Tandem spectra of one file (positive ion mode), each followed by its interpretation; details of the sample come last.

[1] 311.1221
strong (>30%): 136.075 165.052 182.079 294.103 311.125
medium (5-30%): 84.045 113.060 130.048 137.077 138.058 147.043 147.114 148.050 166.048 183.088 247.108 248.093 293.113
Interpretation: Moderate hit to Glutamyltyrosine, NC(CCC(=O)NC(Cc1ccc(O)cc1)C(=O)O)C(=O)O; C14H18N2O6 as [M+H]+. The formula is firmer than the structure. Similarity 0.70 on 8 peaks. tR 48 s.
Peaks:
  182.079: C9H12NO3+
  165.052: C9H9O3+
  147.043: C9H7O2+
  136.075: C8H10NO+
  130.048: C5H8NO3+

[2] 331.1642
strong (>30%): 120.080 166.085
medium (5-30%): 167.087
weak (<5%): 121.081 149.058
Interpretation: Composition C18H23N2O4+; not identified further. tR 40 s.
Peaks:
  166.085: C9H12NO2+
  120.080: C8H10N+

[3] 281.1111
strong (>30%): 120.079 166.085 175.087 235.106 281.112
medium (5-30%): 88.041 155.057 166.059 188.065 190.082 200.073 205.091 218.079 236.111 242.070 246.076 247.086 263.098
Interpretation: Asp-Phe, NC(CC(=O)O)C(=O)NC(Cc1ccccc1)C(=O)O or a close isomer (C13H16N2O5, [M+H]+). tR 96 s.
Ranked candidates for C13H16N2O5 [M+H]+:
  Asp-Phe, NC(CC(=O)O)C(=O)NC(Cc1ccccc1)C(=O)O, p=1.00
  other, p=0.00
Peaks:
  281.112: C13H17N2O5+ (precursor)
  246.076: C13H12NO4+
  235.106: C12H15N2O3+
  218.079: C12H12NO3+
  175.087: C10H11N2O+
  166.085: C9H12NO2+
  120.079: C8H10N+

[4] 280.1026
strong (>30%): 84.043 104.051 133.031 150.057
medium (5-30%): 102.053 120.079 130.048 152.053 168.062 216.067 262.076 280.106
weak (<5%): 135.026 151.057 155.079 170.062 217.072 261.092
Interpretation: Formula only (level 4): C11H21NO3S2, [M+H]+. tR 36 s.
Peaks:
  216.067: C9H14NO3S+
  170.062: C8H12NOS+
  152.053: C8H10NS+
  151.057: C9H11S+
  150.057: C5H12NO2S+
  133.031: C5H9O2S+
  130.048: C5H8NO3+
  120.079: C8H10N+
  104.051: C4H10NS+
  102.053: C4H8NO2+
  84.043: C4H6NO+

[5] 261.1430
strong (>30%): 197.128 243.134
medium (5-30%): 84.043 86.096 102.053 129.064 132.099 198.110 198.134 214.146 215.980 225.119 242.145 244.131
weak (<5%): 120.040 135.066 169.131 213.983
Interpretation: Ion C11H21N2O5+, likely [M+H]+ of C11H20N2O5; structure open. tR 57 s.
Ranked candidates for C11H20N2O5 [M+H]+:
  Glu-Leu, CC(C)CC(NC(=O)C(N)CCC(=O)O)C(=O)O, p=0.17
  glutamylisoleucine, CCC(C)C(NC(=O)C(N)CCC(=O)O)C(=O)O, p=0.14
  gamma-Glutamylleucine, CC(C)CC(NC(=O)CCC(N)C(=O)O)C(=O)O, p=0.05
  other, p=0.64
Peaks:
  243.134: C11H19N2O4+
  198.110: C10H16NO3+
  197.128: C10H17N2O2+
  169.131: C9H17N2O+
  129.064: C5H9N2O2+
  86.096: C5H12N+
  84.043: C4H6NO+

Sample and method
Species: Homo sapiens
Acquired on: maXis impact HD
Preparation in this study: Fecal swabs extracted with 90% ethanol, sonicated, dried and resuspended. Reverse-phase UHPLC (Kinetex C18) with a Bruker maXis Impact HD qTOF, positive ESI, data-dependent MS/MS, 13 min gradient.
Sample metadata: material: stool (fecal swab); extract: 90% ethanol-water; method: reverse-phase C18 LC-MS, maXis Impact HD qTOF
Project: American Gut Phase 1 - Metabolomics
Tags: human, stool, fecal, metabolome
